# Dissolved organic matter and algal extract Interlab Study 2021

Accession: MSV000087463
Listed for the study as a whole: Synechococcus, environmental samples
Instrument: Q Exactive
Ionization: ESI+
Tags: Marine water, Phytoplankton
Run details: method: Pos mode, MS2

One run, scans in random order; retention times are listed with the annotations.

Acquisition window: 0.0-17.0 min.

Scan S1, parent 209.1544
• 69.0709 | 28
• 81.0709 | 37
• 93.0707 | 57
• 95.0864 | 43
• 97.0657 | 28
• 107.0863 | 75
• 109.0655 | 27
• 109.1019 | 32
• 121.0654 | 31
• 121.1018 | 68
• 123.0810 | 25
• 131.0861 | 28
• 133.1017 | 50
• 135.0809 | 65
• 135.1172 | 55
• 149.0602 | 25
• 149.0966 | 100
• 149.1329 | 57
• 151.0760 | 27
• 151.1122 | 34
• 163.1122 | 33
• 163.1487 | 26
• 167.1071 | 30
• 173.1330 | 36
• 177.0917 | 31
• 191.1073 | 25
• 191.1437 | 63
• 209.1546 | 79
Composition C13H21O2+; not identified further. Elutes at 554 s.
Peaks:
- 69.0709 = C5H9+
- 81.0709 = C6H9+
- 93.0707 = C7H9+
- 95.0864 = C7H11+
- 97.0657 = C6H9O+
- 107.0863 = C8H11+
- 109.0655 = C7H9O+
- 109.1019 = C8H13+
- 121.0654 = C8H9O+ loss of C5H12O
- 131.0861 = C10H11+ loss of C3H10O2
- 135.0809 = C9H11O+ loss of C4H10O
- 135.1172 = C10H15+ loss of C3H6O2
- 149.0966 = C10H13O+ loss of C3H8O
- 149.1329 = C11H17+ loss of C2H4O2
- 151.0760 = C9H11O2+ loss of C4H10
- 151.1122 = C10H15O+ loss of C3H6O
- 163.1122 = C11H15O+ loss of C2H6O
- 163.1487 = C12H19+ loss of CH2O2
- 167.1071 = C10H15O2+ loss of C3H6
- 173.1330 = C13H17+ loss of 2 H2O
- 191.1437 = C13H19O+ loss of H2O
- 209.1546 = C13H21O2+ precursor

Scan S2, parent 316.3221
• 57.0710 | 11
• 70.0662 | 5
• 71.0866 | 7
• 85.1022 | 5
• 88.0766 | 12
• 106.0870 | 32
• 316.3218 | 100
Composition C19H42NO2+; not identified further. Elutes at 562 s.
Peaks:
- 57.0710 = C4H9+
- 71.0866 = C5H11+
- 85.1022 = C6H13+
- 316.3218 = C19H42NO2+ precursor

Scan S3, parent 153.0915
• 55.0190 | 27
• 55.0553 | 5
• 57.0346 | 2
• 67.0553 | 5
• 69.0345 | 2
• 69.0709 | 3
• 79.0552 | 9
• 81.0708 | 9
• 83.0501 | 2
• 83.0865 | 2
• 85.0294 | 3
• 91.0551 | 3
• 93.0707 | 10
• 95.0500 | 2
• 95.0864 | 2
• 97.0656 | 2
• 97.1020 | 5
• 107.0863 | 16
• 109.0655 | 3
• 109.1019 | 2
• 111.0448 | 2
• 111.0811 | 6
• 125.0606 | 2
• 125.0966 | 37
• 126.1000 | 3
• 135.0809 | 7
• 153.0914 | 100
Composition C9H13O2+; not identified further. Elutes at 544 s.
Peaks:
- 55.0190 = C3H3O+ loss of C6H10O
- 55.0553 = C4H7+ loss of C5H6O2
- 57.0346 = C3H5O+ loss of C6H8O
- 67.0553 = C5H7+ loss of C4H6O2
- 69.0345 = C4H5O+ loss of C5H8O
- 69.0709 = C5H9+ loss of C4H4O2
- 79.0552 = C6H7+ loss of C3H6O2
- 81.0708 = C6H9+ loss of C3H4O2
- 83.0501 = C5H7O+ loss of C4H6O
- 83.0865 = C6H11+ loss of C3H2O2
- 85.0294 = C4H5O2+ loss of C5H8
- 91.0551 = C7H7+ loss of C2H6O2
- 93.0707 = C7H9+ loss of C2H4O2
- 95.0500 = C6H7O+ loss of C3H6O
- 95.0864 = C7H11+ loss of C2H2O2
- 97.0656 = C6H9O+ loss of C3H4O
- 97.1020 = C7H13+ loss of C2O2
- 107.0863 = C8H11+ loss of CH2O2
- 109.0655 = C7H9O+ loss of C2H4O
- 109.1019 = C8H13+ loss of CO2
- 111.0448 = C6H7O2+ loss of C3H6
- 111.0811 = C7H11O+ loss of C2H2O
- 125.0606 = C7H9O2+ loss of C2H4
- 125.0966 = C8H13O+ loss of CO
- 135.0809 = C9H11O+ loss of H2O
- 153.0914 = C9H13O2+ precursor

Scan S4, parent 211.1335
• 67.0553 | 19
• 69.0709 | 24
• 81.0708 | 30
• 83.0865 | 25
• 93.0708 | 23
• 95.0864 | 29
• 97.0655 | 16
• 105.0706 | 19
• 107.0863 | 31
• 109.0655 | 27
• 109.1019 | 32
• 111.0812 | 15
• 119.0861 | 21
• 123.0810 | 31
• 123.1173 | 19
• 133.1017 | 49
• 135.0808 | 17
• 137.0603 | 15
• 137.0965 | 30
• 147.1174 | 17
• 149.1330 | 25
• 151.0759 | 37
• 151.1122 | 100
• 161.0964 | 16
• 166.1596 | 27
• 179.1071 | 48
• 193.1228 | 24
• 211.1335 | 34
Composition C12H19O3+; not identified further. Elutes at 532 s.
Peaks:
- 67.0553 = C5H7+
- 69.0709 = C5H9+
- 81.0708 = C6H9+
- 83.0865 = C6H11+
- 93.0708 = C7H9+
- 95.0864 = C7H11+
- 97.0655 = C6H9O+
- 105.0706 = C8H9+
- 107.0863 = C8H11+
- 109.0655 = C7H9O+
- 109.1019 = C8H13+
- 111.0812 = C7H11O+
- 119.0861 = C9H11+ loss of C3H8O3
- 123.1173 = C9H15+ loss of C3H4O3
- 135.0808 = C9H11O+ loss of C3H8O2
- 137.0603 = C8H9O2+ loss of C4H10O
- 137.0965 = C9H13O+ loss of C3H6O2
- 147.1174 = C11H15+ loss of CH2O2 + H2O
- 149.1330 = C11H17+ loss of CH2O3
- 151.0759 = C9H11O2+ loss of C3H8O
- 151.1122 = C10H15O+ loss of C2H4O2
- 161.0964 = C11H13O+ loss of CH6O2
- 179.1071 = C11H15O2+ loss of CH4O
- 193.1228 = C12H17O2+ loss of H2O
- 211.1335 = C12H19O3+ precursor

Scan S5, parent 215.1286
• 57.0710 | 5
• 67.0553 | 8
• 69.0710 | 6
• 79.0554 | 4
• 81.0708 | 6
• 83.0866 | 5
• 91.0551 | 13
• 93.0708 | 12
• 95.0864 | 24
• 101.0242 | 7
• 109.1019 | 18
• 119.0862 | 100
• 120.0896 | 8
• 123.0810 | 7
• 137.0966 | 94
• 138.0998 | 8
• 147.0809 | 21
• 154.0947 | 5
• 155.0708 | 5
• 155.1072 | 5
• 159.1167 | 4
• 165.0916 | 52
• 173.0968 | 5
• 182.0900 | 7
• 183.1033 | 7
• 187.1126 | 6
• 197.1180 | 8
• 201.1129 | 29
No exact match. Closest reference: 10-Methoxy-10-oxodecanoic acid, COC(=O)CCCCCCCCC(=O)O ([M+H]+ 217.1434), shifted by -2.0157 (-H2). Likely C11H18O4, observed as [M+H]+. The link is tentative. Elutes at 528 s.
Peaks:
- 57.0710 = C4H9+
- 67.0553 = C5H7+
- 69.0710 = C5H9+
- 79.0554 = C6H7+
- 81.0708 = C6H9+
- 83.0866 = C6H11+
- 91.0551 = C7H7+
- 93.0708 = C7H9+
- 95.0864 = C7H11+
- 109.1019 = C8H13+
- 119.0862 = C9H11+ loss of C2H8O4
- 137.0966 = C9H13O+ loss of C2H6O3
- 147.0809 = C10H11O+ loss of CH8O3
- 165.0916 = C10H13O2+ loss of CH6O2
- 183.1033 = C10H15O3+ loss of CH4O
- 201.1129 = C10H17O4+ loss of CH2

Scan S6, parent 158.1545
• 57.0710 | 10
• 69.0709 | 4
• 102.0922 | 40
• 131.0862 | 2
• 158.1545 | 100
Likely formula C9H19NO ([M+H]+, ion C9H20NO+). Elutes at 559 s.
Peaks:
- 57.0710 = C4H9+
- 69.0709 = C5H9+ loss of C4H11NO
- 102.0922 = C5H12NO+ loss of C4H8
- 158.1545 = C9H20NO+ precursor

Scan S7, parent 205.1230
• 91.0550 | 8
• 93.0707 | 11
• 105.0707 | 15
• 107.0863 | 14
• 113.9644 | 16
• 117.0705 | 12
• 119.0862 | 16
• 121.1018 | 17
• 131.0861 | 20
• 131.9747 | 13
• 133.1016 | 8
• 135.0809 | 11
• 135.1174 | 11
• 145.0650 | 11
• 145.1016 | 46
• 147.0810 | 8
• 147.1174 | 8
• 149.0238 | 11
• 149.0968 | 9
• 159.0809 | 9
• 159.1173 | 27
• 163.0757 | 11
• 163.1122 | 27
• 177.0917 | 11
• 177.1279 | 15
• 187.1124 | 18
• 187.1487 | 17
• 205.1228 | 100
Composition C13H17O2+; not identified further. Elutes at 566 s.
Peaks:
- 91.0550 = C7H7+
- 93.0707 = C7H9+
- 105.0707 = C8H9+
- 107.0863 = C8H11+ loss of C5H6O2
- 117.0705 = C9H9+ loss of C4H8O2
- 119.0862 = C9H11+ loss of C4H6O2
- 131.0861 = C10H11+ loss of C3H6O2
- 135.0809 = C9H11O+ loss of C4H6O
- 135.1174 = C10H15+ loss of C3H2O2
- 145.0650 = C10H9O+ loss of C3H8O
- 145.1016 = C11H13+ loss of C2H4O2
- 147.0810 = C10H11O+ loss of C3H6O
- 147.1174 = C11H15+ loss of C2H2O2
- 149.0968 = C10H13O+ loss of C3H4O
- 159.0809 = C11H11O+ loss of C2H6O
- 159.1173 = C12H15+ loss of CH2O2
- 163.0757 = C10H11O2+ loss of C3H6
- 163.1122 = C11H15O+ loss of C2H2O
- 177.0917 = C11H13O2+ loss of C2H4
- 177.1279 = C12H17O+ loss of CO
- 187.1124 = C13H15O+ loss of H2O
- 205.1228 = C13H17O2+ precursor

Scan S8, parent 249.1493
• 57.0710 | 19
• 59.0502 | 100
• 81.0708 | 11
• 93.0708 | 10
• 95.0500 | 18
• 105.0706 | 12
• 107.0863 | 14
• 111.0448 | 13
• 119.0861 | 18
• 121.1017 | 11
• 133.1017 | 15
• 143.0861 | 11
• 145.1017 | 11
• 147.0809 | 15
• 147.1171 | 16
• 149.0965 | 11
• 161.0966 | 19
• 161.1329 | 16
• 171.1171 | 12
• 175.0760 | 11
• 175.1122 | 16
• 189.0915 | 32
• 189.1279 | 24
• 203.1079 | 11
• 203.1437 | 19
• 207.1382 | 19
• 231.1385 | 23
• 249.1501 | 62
Composition C15H21O3+; not identified further. Elutes at 542 s.
Peaks:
- 57.0710 = C4H9+
- 59.0502 = C3H7O+
- 81.0708 = C6H9+
- 93.0708 = C7H9+
- 95.0500 = C6H7O+
- 105.0706 = C8H9+
- 107.0863 = C8H11+
- 111.0448 = C6H7O2+
- 119.0861 = C9H11+
- 143.0861 = C11H11+
- 145.1017 = C11H13+
- 147.0809 = C10H11O+
- 147.1171 = C11H15+
- 149.0965 = C10H13O+
- 161.0966 = C11H13O+ loss of C4H8O2
- 161.1329 = C12H17+ loss of C3H4O3
- 171.1171 = C13H15+ loss of C2H6O3
- 175.0760 = C11H11O2+ loss of C4H10O
- 175.1122 = C12H15O+ loss of C3H6O2
- 189.0915 = C12H13O2+ loss of C3H8O
- 189.1279 = C13H17O+ loss of C2H4O2
- 203.1079 = C13H15O2+ loss of C2H6O
- 203.1437 = C14H19O+ loss of CH2O2
- 207.1382 = C13H19O2+ loss of C2H2O
- 231.1385 = C15H19O2+ loss of H2O
- 249.1501 = C15H21O3+ precursor

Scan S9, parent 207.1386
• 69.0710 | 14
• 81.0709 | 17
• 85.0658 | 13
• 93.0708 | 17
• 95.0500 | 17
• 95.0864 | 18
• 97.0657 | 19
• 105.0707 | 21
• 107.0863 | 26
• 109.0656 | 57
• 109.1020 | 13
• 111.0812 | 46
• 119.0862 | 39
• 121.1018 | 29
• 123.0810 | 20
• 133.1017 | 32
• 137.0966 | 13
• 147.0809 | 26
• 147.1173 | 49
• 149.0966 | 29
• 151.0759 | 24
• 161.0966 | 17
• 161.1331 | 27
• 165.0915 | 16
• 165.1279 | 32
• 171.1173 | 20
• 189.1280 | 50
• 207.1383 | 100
Composition C13H19O2+; not identified further. Elutes at 559 s.
Peaks:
- 69.0710 = C5H9+
- 81.0709 = C6H9+
- 85.0658 = C5H9O+
- 93.0708 = C7H9+
- 95.0500 = C6H7O+
- 95.0864 = C7H11+
- 97.0657 = C6H9O+
- 105.0707 = C8H9+
- 107.0863 = C8H11+
- 109.0656 = C7H9O+ loss of C6H10O
- 109.1020 = C8H13+ loss of C5H6O2
- 111.0812 = C7H11O+ loss of C6H8O
- 119.0862 = C9H11+ loss of C4H8O2
- 137.0966 = C9H13O+ loss of C4H6O
- 147.0809 = C10H11O+ loss of C3H8O
- 147.1173 = C11H15+ loss of C2H4O2
- 149.0966 = C10H13O+ loss of C3H6O
- 151.0759 = C9H11O2+ loss of C4H8
- 161.0966 = C11H13O+ loss of C2H6O
- 161.1331 = C12H17+ loss of CH2O2
- 165.0915 = C10H13O2+ loss of C3H6
- 165.1279 = C11H17O+ loss of C2H2O
- 171.1173 = C13H15+ loss of 2 H2O
- 189.1280 = C13H17O+ loss of H2O
- 207.1383 = C13H19O2+ precursor

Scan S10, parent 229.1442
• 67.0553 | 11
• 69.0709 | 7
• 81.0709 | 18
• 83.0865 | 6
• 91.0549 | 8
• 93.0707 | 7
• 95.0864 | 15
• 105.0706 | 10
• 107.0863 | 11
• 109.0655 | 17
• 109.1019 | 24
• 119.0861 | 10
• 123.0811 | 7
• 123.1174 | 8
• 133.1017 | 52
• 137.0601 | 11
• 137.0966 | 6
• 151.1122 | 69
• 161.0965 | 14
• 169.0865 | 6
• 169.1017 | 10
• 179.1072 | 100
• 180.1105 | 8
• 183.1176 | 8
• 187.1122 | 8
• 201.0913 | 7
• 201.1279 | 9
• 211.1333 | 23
Likely formula C12H20O4 ([M+H]+, ion C12H21O4+). Elutes at 540 s.
Peaks:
- 67.0553 = C5H7+
- 69.0709 = C5H9+
- 81.0709 = C6H9+
- 83.0865 = C6H11+
- 91.0549 = C7H7+
- 93.0707 = C7H9+
- 95.0864 = C7H11+
- 105.0706 = C8H9+
- 107.0863 = C8H11+
- 109.0655 = C7H9O+
- 109.1019 = C8H13+
- 119.0861 = C9H11+
- 123.1174 = C9H15+
- 137.0966 = C9H13O+ loss of C3H8O3
- 151.1122 = C10H15O+ loss of C2H6O3
- 161.0965 = C11H13O+ loss of CH8O3
- 169.0865 = C9H13O3+ loss of C3H8O
- 179.1072 = C11H15O2+ loss of CH6O2
- 211.1333 = C12H19O3+ loss of H2O

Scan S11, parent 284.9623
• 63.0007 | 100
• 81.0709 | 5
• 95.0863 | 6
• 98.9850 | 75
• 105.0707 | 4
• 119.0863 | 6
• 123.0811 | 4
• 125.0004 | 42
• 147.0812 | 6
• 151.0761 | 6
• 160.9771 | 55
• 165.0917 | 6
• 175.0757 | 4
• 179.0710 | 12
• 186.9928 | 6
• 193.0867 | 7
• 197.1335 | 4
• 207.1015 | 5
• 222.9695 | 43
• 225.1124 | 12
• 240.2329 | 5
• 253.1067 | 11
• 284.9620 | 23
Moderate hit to Tris(2-chloroethyl) phosphate, O=P(OCCCl)(OCCCl)OCCCl; C6H12Cl3O4P as [M+H]+. The formula is firmer than the structure. Belongs to Organic acids and derivatives / Organic phosphoric acids and derivatives. Elutes at 516 s.

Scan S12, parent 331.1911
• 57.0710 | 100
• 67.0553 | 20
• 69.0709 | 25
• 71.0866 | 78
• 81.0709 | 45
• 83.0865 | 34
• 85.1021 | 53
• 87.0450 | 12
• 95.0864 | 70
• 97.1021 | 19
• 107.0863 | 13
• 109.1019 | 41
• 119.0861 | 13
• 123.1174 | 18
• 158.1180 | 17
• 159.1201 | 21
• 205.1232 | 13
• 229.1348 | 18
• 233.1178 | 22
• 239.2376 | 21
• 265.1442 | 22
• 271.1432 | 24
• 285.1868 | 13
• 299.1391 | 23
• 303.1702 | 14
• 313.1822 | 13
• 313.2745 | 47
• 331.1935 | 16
Composition C20H27O4+; not identified further. Elutes at 566 s.
Peaks:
- 57.0710 = C4H9+
- 67.0553 = C5H7+
- 69.0709 = C5H9+
- 71.0866 = C5H11+
- 81.0709 = C6H9+
- 83.0865 = C6H11+
- 85.1021 = C6H13+
- 87.0450 = C4H7O2+
- 95.0864 = C7H11+
- 97.1021 = C7H13+
- 107.0863 = C8H11+
- 109.1019 = C8H13+
- 119.0861 = C9H11+
- 123.1174 = C9H15+
- 205.1232 = C13H17O2+
- 233.1178 = C14H17O3+ loss of C6H10O
- 265.1442 = C15H21O4+ loss of C5H6
- 285.1868 = C19H25O2+ loss of CH2O2
- 313.1822 = C20H25O3+ loss of H2O
- 331.1935 = C20H27O4+ precursor

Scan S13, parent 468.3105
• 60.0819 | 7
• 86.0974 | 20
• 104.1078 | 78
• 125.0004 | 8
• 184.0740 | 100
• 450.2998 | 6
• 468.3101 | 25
Level 3: LPC 14:0 | C22H46NO7P | [M+H]+. Elutes at 530 s.
Peaks:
- 60.0819 = C3H10N+
- 86.0974 = C5H12N+
- 104.1078 = C5H14NO+
- 125.0004 = C2H6O4P+
- 184.0740 = C5H15NO4P+
- 450.2998 = C22H45NO6P+ loss of H2O
- 468.3101 = C22H47NO7P+ precursor

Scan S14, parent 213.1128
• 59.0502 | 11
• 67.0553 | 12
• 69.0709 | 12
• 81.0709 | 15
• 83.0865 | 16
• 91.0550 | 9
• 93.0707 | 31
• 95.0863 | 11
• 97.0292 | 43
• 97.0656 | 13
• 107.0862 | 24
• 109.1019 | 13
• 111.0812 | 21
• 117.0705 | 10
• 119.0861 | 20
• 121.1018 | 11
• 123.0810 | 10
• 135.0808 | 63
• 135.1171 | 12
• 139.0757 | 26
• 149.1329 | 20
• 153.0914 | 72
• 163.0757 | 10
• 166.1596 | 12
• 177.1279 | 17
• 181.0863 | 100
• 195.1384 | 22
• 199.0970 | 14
Composition C11H17O4+; not identified further. Elutes at 531 s.
Peaks:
- 59.0502 = C3H7O+
- 67.0553 = C5H7+
- 69.0709 = C5H9+
- 81.0709 = C6H9+
- 83.0865 = C6H11+
- 91.0550 = C7H7+
- 93.0707 = C7H9+
- 95.0863 = C7H11+
- 97.0292 = C5H5O2+
- 97.0656 = C6H9O+
- 107.0862 = C8H11+
- 109.1019 = C8H13+
- 111.0812 = C7H11O+
- 117.0705 = C9H9+ loss of C2H8O4
- 119.0861 = C9H11+ loss of C2H6O4
- 135.0808 = C9H11O+ loss of C2H6O3
- 135.1171 = C10H15+ loss of CH2O4
- 139.0757 = C8H11O2+ loss of C3H6O2
- 153.0914 = C9H13O2+ loss of C2H4O2
- 163.0757 = C10H11O2+ loss of CH6O2
- 181.0863 = C10H13O3+ loss of CH4O
- 199.0970 = C10H15O4+ loss of CH2

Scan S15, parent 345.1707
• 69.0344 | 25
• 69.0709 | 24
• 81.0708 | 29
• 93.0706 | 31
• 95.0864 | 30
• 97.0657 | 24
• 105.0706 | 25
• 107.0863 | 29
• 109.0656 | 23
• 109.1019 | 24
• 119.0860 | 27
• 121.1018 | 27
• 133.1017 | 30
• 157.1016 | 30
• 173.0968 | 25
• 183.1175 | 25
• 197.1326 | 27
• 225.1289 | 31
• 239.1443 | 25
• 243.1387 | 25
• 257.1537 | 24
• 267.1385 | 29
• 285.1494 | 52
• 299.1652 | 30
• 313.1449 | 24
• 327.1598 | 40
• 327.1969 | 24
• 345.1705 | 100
Composition C20H25O5+; not identified further. Elutes at 564 s.
Peaks:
- 69.0344 = C4H5O+
- 69.0709 = C5H9+
- 81.0708 = C6H9+
- 93.0706 = C7H9+
- 95.0864 = C7H11+
- 97.0657 = C6H9O+
- 105.0706 = C8H9+
- 107.0863 = C8H11+
- 109.0656 = C7H9O+
- 109.1019 = C8H13+
- 119.0860 = C9H11+
- 157.1016 = C12H13+
- 173.0968 = C12H13O+
- 183.1175 = C14H15+
- 197.1326 = C15H17+
- 225.1289 = C16H17O+
- 239.1443 = C17H19O+
- 243.1387 = C16H19O2+
- 257.1537 = C17H21O2+ loss of C3H4O3
- 267.1385 = C18H19O2+ loss of C2H6O3
- 285.1494 = C18H21O3+ loss of C2H4O2
- 299.1652 = C19H23O3+ loss of CH2O2
- 313.1449 = C19H21O4+ loss of CH4O
- 327.1598 = C20H23O4+ loss of H2O
- 345.1705 = C20H25O5+ precursor

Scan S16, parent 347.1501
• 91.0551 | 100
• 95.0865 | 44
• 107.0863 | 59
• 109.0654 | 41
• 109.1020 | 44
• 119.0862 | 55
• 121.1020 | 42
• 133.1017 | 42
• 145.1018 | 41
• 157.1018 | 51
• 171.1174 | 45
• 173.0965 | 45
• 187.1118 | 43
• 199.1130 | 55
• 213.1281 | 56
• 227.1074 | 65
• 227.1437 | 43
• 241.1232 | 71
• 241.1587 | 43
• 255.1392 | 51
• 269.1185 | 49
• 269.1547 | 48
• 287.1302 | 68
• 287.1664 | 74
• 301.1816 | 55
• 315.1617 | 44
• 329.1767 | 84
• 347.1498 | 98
Composition C19H23O6+; not identified further. Elutes at 521 s.
Peaks:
- 91.0551 = C7H7+
- 95.0865 = C7H11+
- 107.0863 = C8H11+
- 109.0654 = C7H9O+
- 109.1020 = C8H13+
- 119.0862 = C9H11+
- 145.1018 = C11H13+
- 157.1018 = C12H13+
- 171.1174 = C13H15+
- 173.0965 = C12H13O+
- 187.1118 = C13H15O+
- 199.1130 = C14H15O+
- 213.1281 = C15H17O+
- 227.1074 = C15H15O2+
- 227.1437 = C16H19O+
- 241.1232 = C16H17O2+
- 241.1587 = C17H21O+
- 255.1392 = C17H19O2+ loss of C2H4O4
- 269.1185 = C17H17O3+ loss of C2H6O3
- 269.1547 = C18H21O2+ loss of CH2O4
- 287.1302 = C17H19O4+ loss of C2H4O2
- 347.1498 = C19H23O6+ precursor

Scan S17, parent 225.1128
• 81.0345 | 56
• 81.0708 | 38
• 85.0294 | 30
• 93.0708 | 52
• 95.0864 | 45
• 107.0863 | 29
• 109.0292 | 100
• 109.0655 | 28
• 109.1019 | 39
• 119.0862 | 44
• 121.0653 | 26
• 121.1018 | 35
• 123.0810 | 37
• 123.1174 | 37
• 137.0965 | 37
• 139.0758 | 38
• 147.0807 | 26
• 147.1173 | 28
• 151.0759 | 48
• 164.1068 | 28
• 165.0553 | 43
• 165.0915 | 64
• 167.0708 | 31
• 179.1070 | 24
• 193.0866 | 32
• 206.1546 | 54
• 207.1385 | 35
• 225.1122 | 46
Composition C12H17O4+; not identified further. Elutes at 535 s.
Peaks:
- 81.0345 = C5H5O+
- 81.0708 = C6H9+
- 85.0294 = C4H5O2+
- 93.0708 = C7H9+
- 95.0864 = C7H11+
- 107.0863 = C8H11+
- 109.0292 = C6H5O2+
- 109.0655 = C7H9O+
- 109.1019 = C8H13+
- 119.0862 = C9H11+
- 121.0653 = C8H9O+
- 123.1174 = C9H15+
- 137.0965 = C9H13O+ loss of C3H4O3
- 139.0758 = C8H11O2+ loss of C4H6O2
- 147.0807 = C10H11O+ loss of C2H6O3
- 147.1173 = C11H15+ loss of CH2O4
- 151.0759 = C9H11O2+ loss of C3H6O2
- 165.0553 = C9H9O3+ loss of C3H8O
- 165.0915 = C10H13O2+ loss of C2H4O2
- 167.0708 = C9H11O3+ loss of C3H6O
- 179.1070 = C11H15O2+ loss of CH2O2
- 193.0866 = C11H13O3+ loss of CH4O
- 225.1122 = C12H17O4+ precursor

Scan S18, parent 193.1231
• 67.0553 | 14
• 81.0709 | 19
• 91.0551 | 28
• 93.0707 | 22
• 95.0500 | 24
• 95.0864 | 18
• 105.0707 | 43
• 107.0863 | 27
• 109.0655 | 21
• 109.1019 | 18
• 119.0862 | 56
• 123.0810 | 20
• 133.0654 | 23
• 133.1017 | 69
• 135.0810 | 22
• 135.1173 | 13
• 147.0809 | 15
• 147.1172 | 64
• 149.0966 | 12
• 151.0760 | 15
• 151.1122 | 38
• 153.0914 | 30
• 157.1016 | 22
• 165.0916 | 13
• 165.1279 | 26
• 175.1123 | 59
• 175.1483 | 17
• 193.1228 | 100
Composition C12H17O2+; not identified further. Elutes at 548 s.
Peaks:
- 67.0553 = C5H7+
- 81.0709 = C6H9+
- 91.0551 = C7H7+
- 93.0707 = C7H9+
- 95.0500 = C6H7O+ loss of C6H10O
- 95.0864 = C7H11+ loss of C5H6O2
- 105.0707 = C8H9+ loss of C4H8O2
- 107.0863 = C8H11+ loss of C4H6O2
- 109.0655 = C7H9O+ loss of C5H8O
- 109.1019 = C8H13+ loss of C4H4O2
- 119.0862 = C9H11+ loss of C3H6O2
- 133.0654 = C9H9O+ loss of C3H8O
- 135.0810 = C9H11O+ loss of C3H6O
- 135.1173 = C10H15+ loss of C2H2O2
- 147.0809 = C10H11O+ loss of C2H6O
- 147.1172 = C11H15+ loss of CH2O2
- 149.0966 = C10H13O+ loss of C2H4O
- 151.0760 = C9H11O2+ loss of C3H6
- 151.1122 = C10H15O+ loss of C2H2O
- 153.0914 = C9H13O2+ loss of C3H4
- 157.1016 = C12H13+ loss of 2 H2O
- 165.0916 = C10H13O2+ loss of C2H4
- 165.1279 = C11H17O+ loss of CO
- 175.1123 = C12H15O+ loss of H2O
- 193.1228 = C12H17O2+ precursor

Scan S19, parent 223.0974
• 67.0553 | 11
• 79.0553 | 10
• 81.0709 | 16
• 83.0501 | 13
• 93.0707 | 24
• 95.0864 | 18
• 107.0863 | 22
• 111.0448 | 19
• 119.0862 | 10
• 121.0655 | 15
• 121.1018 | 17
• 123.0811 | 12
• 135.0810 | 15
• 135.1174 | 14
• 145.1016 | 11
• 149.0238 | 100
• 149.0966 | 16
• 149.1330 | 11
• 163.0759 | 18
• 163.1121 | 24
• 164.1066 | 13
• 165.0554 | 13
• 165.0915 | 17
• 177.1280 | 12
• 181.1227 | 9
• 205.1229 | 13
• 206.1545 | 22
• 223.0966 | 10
Likely formula C12H14O4 ([M+H]+, ion C12H15O4+). Elutes at 535 s.
Structure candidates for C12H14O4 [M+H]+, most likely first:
- Monobutyl phthalate, CCCCOC(=O)c1ccccc1C(=O)O (29%)
- Diethyl phthalate, CCOC(=O)c1ccccc1C(=O)OCC (12%)
- something else (59%)
Peaks:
- 67.0553 = C5H7+
- 79.0553 = C6H7+
- 81.0709 = C6H9+
- 83.0501 = C5H7O+
- 93.0707 = C7H9+
- 95.0864 = C7H11+
- 107.0863 = C8H11+
- 111.0448 = C6H7O2+
- 119.0862 = C9H11+
- 121.0655 = C8H9O+
- 135.0810 = C9H11O+ loss of C3H4O3
- 135.1174 = C10H15+ loss of C2O4
- 145.1016 = C11H13+ loss of CH2O4
- 149.0238 = C8H5O3+ loss of C4H10O
- 149.0966 = C10H13O+ loss of C2H2O3
- 163.0759 = C10H11O2+ loss of C2H4O2
- 165.0554 = C9H9O3+ loss of C3H6O
- 165.0915 = C10H13O2+ loss of C2H2O2
- 223.0966 = C12H15O4+ precursor

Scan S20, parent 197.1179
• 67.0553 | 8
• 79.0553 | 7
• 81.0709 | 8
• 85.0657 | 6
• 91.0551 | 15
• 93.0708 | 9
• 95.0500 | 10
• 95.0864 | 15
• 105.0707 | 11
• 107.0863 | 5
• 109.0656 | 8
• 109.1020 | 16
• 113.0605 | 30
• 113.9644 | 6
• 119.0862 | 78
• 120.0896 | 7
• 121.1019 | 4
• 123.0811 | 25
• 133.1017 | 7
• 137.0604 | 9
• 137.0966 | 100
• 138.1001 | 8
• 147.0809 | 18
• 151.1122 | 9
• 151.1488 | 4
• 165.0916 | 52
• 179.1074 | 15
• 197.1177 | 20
Composition C11H17O3+; not identified further. Elutes at 527 s.
Peaks:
- 67.0553 = C5H7+
- 79.0553 = C6H7+
- 81.0709 = C6H9+
- 85.0657 = C5H9O+
- 91.0551 = C7H7+
- 93.0708 = C7H9+
- 95.0500 = C6H7O+
- 95.0864 = C7H11+
- 105.0707 = C8H9+ loss of C3H8O3
- 107.0863 = C8H11+ loss of C3H6O3
- 109.0656 = C7H9O+ loss of C4H8O2
- 109.1020 = C8H13+ loss of C3H4O3
- 113.0605 = C6H9O2+ loss of C5H8O
- 119.0862 = C9H11+ loss of C2H6O3
- 137.0604 = C8H9O2+ loss of C3H8O
- 137.0966 = C9H13O+ loss of C2H4O2
- 147.0809 = C10H11O+ loss of CH6O2
- 151.1122 = C10H15O+ loss of CH2O2
- 165.0916 = C10H13O2+ loss of CH4O
- 179.1074 = C11H15O2+ loss of H2O
- 197.1177 = C11H17O3+ precursor
